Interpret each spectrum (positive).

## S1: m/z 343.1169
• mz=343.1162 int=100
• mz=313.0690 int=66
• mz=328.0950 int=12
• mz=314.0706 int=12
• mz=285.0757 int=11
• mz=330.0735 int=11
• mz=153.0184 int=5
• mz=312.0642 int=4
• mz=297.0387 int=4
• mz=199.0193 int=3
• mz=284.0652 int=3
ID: Level 3: C19H18O6 | [M+H]+ | 6-Demethoxytangeretin or isomer | COc1ccc(-c2cc(=O)c3c(OC)cc(OC)c(OC)c3o2)cc1. Class: Phenylpropanoids and polyketides / Flavonoids. Eluted at 293 s.

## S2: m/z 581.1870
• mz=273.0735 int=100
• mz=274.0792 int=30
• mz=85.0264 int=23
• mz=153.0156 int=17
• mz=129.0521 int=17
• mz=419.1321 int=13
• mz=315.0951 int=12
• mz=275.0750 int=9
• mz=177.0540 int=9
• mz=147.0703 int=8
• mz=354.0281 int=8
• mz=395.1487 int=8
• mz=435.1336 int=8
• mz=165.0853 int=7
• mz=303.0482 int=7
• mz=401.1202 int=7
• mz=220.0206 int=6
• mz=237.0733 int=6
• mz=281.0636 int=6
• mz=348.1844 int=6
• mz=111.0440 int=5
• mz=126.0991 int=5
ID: Composition C27H33O14+; not identified further. Class: Flavonoids. Eluted at 154 s.
Chance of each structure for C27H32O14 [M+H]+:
Naringenin-7-O-rutinoside, CC1OC(OCC2OC(Oc3cc(O)c4c(c3)OC(c3ccc(O)cc3)CC4=O)C(O)C(O)C2O)C(O)C(O)C1O: 0.08
CC1OC(OC2C(CO)OC(Oc3cc(O)c4c(c3)OC(c3ccc(O)cc3)CC4=O)C(O)C2O)C(O)C(O)C1O (in silico): 0.03
something else: 0.89

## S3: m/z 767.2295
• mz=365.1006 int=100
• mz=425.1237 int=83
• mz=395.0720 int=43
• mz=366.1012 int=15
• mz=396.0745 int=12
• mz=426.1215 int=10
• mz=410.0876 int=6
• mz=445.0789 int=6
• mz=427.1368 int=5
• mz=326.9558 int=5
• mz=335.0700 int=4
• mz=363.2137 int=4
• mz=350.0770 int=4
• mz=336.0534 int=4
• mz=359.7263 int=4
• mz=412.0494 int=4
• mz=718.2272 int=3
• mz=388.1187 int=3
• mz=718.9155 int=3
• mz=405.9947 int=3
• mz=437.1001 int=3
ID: Composition C40H40NaO14+; not identified further. Eluted at 318 s.
Chance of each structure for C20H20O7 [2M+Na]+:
Tangeritin, COc1ccc(-c2cc(=O)c3c(OC)c(OC)c(OC)c(OC)c3o2)cc1: 0.17
something else: 0.83

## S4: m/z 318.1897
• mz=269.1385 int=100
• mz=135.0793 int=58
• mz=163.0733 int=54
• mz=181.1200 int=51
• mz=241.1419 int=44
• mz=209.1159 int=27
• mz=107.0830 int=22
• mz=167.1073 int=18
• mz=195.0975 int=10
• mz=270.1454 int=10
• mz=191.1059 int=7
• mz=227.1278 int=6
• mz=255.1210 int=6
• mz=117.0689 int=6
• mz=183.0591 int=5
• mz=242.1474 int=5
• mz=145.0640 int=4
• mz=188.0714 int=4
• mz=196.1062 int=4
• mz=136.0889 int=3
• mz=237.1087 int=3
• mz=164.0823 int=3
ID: C15H28NO6+; most likely C15H24O6 as [M+NH4]+. No structure assigned. Eluted at 341 s.

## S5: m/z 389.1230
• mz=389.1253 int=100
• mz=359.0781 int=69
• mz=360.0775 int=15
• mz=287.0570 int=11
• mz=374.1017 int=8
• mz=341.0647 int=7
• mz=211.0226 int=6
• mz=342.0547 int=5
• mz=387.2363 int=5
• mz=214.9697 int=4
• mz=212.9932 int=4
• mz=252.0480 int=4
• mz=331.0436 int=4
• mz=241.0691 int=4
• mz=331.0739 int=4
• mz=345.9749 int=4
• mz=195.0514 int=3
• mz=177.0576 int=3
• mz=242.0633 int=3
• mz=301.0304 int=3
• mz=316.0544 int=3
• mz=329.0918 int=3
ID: C20H21O8+; most likely C20H20O8 as [M+H]+. No structure assigned. Class: Flavonoids. Eluted at 275 s.

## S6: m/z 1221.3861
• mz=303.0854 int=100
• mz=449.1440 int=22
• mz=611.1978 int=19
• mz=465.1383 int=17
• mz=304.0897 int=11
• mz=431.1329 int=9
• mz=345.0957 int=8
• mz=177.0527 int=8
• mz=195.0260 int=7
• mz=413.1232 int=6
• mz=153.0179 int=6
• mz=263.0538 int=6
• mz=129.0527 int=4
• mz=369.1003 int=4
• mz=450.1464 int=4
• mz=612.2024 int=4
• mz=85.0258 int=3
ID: Composition C56H69O30+; not identified further. Class: Flavonoids. Eluted at 167 s.
Chance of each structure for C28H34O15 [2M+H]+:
Hesperidin, COc1ccc(C2CC(=O)c3c(O)cc(OC4OC(COC5OC(C)C(O)C(O)C5O)C(O)C(O)C4O)cc3O2)cc1O: 0.30
Neohesperidin, COc1ccc(C2CC(=O)c3c(O)cc(OC4OC(CO)C(O)C(O)C4OC4OC(C)C(O)C(O)C4O)cc3O2)cc1O: 0.15
Clematin, COc1cc(C2CC(=O)c3c(O)cc(OC4OC(COC5OC(C)C(O)C(O)C5O)C(O)C(O)C4O)cc3O2)ccc1O: 0.04
something else: 0.51

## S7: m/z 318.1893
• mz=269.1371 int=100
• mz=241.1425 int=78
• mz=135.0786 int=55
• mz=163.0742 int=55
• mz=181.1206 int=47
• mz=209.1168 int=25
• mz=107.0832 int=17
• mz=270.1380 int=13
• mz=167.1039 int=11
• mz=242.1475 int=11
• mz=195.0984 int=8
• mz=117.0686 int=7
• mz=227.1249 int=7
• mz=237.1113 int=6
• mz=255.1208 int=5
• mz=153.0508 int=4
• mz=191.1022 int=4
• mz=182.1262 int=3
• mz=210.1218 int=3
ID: C15H28NO6+; most likely C15H24O6 as [M+NH4]+. No structure assigned. Eluted at 342 s.

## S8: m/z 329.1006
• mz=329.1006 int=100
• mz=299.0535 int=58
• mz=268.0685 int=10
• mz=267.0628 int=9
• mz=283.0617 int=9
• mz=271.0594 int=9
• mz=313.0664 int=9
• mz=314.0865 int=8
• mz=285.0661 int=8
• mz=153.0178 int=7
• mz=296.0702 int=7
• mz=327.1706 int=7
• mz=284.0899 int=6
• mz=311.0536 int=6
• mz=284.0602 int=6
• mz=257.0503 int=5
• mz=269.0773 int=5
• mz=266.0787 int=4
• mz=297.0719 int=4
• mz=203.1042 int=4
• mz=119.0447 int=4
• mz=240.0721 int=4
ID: C18H17O6+; most likely C18H16O6 as [M+H]+. No structure assigned. Eluted at 245 s.
Chance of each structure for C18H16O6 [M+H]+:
4'-Hydroxy-5,6,7-trimethoxyflavone, COc1cc2oc(-c3ccc(O)cc3)cc(=O)c2c(OC)c1OC: 0.34
2-(2-hydroxyphenyl)-5,6,7-trimethoxychromen-4-one, COc1cc2oc(-c3ccccc3O)cc(=O)c2c(OC)c1OC: 0.04
something else: 0.62

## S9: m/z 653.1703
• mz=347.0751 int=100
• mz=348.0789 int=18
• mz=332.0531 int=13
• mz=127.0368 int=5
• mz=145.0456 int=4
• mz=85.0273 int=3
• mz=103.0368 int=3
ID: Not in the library, but it fragments like Spinacetin 3-gentiobioside (COc1cc(-c2oc3cc(O)c(OC)c(O)c3c(=O)c2OC2OC(COC3OC(CO)C(O)C(O)C3O)C(O)C(O)C2O)ccc1O) offset by -18.0106 = -H2O. That gives C29H33O17+. Suggests water lost: an anhydro form, or an in-source dehydration ion of the same compound. The link is tentative. Eluted at 177 s.

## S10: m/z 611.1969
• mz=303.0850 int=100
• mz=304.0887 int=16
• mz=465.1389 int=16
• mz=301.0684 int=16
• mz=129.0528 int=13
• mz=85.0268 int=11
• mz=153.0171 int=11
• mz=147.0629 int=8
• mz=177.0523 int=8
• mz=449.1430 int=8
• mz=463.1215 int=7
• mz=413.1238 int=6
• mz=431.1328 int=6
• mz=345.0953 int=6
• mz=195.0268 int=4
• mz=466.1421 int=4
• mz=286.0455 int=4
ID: Level 3: C28H34O15 | [M+H]+ | Hesperidin or isomer | COc1ccc(C2CC(=O)c3c(O)cc(OC4OC(COC5OC(C)C(O)C(O)C5O)C(O)C(O)C4O)cc3O2)cc1O Alternative with the same formula: Neohesperidin (COc1ccc(C2CC(=O)c3c(O)cc(OC4OC(CO)C(O)C(O)C4OC4OC(C)C(O)C(O)C4O)cc3O2)cc1O). Eluted at 168 s.

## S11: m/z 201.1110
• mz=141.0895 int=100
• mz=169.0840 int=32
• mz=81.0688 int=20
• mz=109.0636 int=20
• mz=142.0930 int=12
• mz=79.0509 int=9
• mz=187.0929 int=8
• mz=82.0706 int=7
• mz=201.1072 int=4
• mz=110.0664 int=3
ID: C10H17O4+; most likely C10H16O4 as [M+H]+. No structure assigned. Eluted at 274 s.
Chance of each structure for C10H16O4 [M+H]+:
dimethyl cyclohexanedicarboxylate, COC(=O)C1CCC(C(=O)OC)CC1: 0.21
dimethyl cyclohexane-1,1-dicarboxylate, COC(=O)C1(C(=O)OC)CCCCC1: 0.08
dimethyl (1R,2R)-cyclohexane-1,2-dicarboxylate, COC(=O)C1CCCCC1C(=O)OC: 0.04
dimethyl 3-methylcyclopentane-1,1-dicarboxylate, COC(=O)C1(C(=O)OC)CCC(C)C1: 0.04
something else: 0.63

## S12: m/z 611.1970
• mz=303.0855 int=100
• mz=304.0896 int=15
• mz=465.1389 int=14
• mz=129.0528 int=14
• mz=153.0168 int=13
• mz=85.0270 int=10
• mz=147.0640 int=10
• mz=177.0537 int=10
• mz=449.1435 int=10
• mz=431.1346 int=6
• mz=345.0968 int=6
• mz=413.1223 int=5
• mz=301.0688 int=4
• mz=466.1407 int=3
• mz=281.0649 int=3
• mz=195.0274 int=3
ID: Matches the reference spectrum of Hesperidin. Formula C28H34O15, ion [M+H]+, structure COc1ccc(C2CC(=O)c3c(O)cc(OC4OC(COC5OC(C)C(O)C(O)C5O)C(O)C(O)C4O)cc3O2)cc1O. Could also be 7-[(2-O-alpha-L-Rhamnopyranosyl-beta-D-glucopyranosyl)oxy]-4',5-dihydroxy-3'-methoxyflavanone (COc1cc(C2CC(=O)c3c(O)cc(OC4OC(CO)C(O)C(O)C4OC4OC(C)C(O)C(O)C4O)cc3O2)ccc1O). Belongs to Phenylpropanoids and polyketides > Flavonoids. Eluted at 167 s.

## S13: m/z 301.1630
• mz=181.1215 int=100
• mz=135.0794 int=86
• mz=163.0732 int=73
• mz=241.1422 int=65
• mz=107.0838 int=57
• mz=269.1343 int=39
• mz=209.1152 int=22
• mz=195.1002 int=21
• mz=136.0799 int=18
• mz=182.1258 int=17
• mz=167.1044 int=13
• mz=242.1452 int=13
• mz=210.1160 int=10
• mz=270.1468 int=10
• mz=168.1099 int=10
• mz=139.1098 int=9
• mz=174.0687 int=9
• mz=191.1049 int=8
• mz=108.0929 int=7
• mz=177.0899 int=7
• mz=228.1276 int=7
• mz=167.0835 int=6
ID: C15H25O6+; most likely C15H24O6 as [M+H]+. No structure assigned. Eluted at 343 s.

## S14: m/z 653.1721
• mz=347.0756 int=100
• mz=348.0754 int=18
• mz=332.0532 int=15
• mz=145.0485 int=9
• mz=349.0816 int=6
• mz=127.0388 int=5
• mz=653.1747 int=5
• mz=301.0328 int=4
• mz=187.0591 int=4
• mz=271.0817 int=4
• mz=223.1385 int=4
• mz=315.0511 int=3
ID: Composition C29H33O17+; not identified further. Eluted at 178 s.

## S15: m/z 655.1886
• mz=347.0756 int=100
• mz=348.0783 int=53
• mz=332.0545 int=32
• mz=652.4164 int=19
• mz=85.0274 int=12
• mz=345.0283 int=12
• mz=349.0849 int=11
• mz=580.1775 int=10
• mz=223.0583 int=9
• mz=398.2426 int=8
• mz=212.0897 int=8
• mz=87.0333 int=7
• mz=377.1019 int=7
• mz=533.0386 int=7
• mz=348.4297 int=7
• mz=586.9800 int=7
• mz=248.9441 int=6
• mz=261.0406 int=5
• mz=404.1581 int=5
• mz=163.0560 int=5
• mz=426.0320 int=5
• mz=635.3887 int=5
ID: Composition C29H35O17+; not identified further. Class: Flavonoids. Eluted at 160 s.

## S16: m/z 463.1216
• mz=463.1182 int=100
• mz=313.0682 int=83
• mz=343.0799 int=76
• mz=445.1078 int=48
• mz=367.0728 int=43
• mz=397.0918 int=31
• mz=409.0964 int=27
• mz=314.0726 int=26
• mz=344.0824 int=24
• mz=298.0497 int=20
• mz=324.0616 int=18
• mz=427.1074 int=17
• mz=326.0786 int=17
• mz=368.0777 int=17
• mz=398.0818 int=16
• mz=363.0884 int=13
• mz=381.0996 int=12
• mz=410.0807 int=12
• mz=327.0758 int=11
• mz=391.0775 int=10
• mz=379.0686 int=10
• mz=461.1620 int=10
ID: Composition C22H23O11+; not identified further. Class: Flavonoids. Eluted at 152 s.

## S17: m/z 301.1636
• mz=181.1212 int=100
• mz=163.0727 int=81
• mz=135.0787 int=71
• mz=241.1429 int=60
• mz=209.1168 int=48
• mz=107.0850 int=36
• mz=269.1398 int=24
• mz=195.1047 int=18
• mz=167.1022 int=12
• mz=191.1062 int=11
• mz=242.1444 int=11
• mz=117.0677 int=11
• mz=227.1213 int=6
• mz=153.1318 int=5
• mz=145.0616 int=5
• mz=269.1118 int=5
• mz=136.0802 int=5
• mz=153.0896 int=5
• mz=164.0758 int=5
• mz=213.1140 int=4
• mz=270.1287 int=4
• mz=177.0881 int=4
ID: C15H25O6+; most likely C15H24O6 as [M+H]+. No structure assigned. Eluted at 349 s.

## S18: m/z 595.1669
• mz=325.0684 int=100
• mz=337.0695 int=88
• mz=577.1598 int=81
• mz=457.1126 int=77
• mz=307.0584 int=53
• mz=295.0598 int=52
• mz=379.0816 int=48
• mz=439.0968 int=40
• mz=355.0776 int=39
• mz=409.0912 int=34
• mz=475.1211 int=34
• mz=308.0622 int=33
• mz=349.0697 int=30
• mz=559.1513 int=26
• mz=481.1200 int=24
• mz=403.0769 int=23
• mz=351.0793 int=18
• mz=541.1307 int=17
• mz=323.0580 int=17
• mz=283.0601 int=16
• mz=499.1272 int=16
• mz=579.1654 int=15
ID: Composition C27H31O15+; not identified further. Eluted at 110 s.

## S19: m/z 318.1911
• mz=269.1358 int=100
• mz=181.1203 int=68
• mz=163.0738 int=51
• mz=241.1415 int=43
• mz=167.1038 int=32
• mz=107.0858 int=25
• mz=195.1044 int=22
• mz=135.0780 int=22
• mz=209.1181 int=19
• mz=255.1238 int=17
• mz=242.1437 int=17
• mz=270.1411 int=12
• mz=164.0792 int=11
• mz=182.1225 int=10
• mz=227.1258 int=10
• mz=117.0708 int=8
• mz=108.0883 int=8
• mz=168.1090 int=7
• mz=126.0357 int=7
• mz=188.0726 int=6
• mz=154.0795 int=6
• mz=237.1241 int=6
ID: C15H28NO6+; most likely C15H24O6 as [M+NH4]+. No structure assigned. Eluted at 350 s.

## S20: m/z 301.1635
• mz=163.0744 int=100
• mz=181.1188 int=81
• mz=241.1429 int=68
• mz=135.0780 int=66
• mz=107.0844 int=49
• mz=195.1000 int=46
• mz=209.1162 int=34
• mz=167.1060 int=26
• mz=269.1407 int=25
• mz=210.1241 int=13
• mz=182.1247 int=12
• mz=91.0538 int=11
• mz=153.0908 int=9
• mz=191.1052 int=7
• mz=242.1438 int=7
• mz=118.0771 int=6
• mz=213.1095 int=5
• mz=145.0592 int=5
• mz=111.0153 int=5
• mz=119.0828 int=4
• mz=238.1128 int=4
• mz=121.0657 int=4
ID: C15H25O6+; most likely C15H24O6 as [M+H]+. No structure assigned. Eluted at 350 s.

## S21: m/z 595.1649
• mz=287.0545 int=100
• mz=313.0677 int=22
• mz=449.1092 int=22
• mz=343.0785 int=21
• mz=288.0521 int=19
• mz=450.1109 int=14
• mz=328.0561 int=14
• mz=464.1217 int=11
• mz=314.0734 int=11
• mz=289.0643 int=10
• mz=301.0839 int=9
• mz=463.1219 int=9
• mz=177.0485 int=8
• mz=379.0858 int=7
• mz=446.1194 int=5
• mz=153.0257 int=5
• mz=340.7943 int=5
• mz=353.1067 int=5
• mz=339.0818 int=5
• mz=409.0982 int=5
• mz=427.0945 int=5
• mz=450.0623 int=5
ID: Composition C27H31O15+; not identified further. Eluted at 145 s.

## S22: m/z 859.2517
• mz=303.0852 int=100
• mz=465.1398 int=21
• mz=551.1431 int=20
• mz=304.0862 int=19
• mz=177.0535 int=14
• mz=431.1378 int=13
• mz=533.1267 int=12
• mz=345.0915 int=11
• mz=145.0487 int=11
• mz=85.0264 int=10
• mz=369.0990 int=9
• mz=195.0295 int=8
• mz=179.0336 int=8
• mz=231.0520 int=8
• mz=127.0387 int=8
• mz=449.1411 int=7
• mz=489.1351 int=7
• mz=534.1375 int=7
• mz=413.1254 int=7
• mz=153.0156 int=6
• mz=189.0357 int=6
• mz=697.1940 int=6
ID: C37H47O23+; most likely C37H46O23 as [M+H]+. No structure assigned. Class: Flavonoids. Eluted at 148 s.

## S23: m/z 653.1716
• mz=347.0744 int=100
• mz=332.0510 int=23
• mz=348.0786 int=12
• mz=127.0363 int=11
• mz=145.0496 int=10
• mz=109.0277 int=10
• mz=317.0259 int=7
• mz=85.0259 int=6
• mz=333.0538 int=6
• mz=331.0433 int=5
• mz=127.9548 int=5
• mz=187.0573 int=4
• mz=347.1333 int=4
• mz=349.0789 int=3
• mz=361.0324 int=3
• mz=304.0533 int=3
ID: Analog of Spinacetin 3-gentiobioside (COc1cc(-c2oc3cc(O)c(OC)c(O)c3c(=O)c2OC2OC(COC3OC(CO)C(O)C(O)C3O)C(O)C(O)C2O)ccc1O); mass difference -18.0106, -H2O. That gives C29H33O17+. The link is tentative. Eluted at 181 s.

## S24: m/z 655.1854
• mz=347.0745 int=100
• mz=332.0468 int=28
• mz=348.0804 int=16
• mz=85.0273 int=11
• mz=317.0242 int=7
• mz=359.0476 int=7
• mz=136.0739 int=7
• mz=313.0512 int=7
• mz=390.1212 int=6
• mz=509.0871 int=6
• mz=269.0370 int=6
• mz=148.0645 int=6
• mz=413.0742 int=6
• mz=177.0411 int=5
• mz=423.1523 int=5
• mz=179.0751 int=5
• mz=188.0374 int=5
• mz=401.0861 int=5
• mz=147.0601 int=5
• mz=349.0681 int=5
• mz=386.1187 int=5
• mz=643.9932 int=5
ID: Composition C29H35O17+; not identified further. Class: Flavonoids. Eluted at 165 s.

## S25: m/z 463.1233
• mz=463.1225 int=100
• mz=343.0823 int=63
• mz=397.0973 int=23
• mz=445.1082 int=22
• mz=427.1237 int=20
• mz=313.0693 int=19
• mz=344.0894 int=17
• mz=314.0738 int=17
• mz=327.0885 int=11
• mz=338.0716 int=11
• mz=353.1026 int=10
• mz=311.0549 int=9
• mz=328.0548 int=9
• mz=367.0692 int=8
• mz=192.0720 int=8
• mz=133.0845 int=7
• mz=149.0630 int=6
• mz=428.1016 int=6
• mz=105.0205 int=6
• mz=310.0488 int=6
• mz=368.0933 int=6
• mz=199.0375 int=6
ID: Composition C22H23O11+; not identified further. Eluted at 151 s.

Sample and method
Species: Citrus sinensis
Acquired on: maXis 4G
Extract: ethanol
Material: leaf
Strain: Valencia orange
Study: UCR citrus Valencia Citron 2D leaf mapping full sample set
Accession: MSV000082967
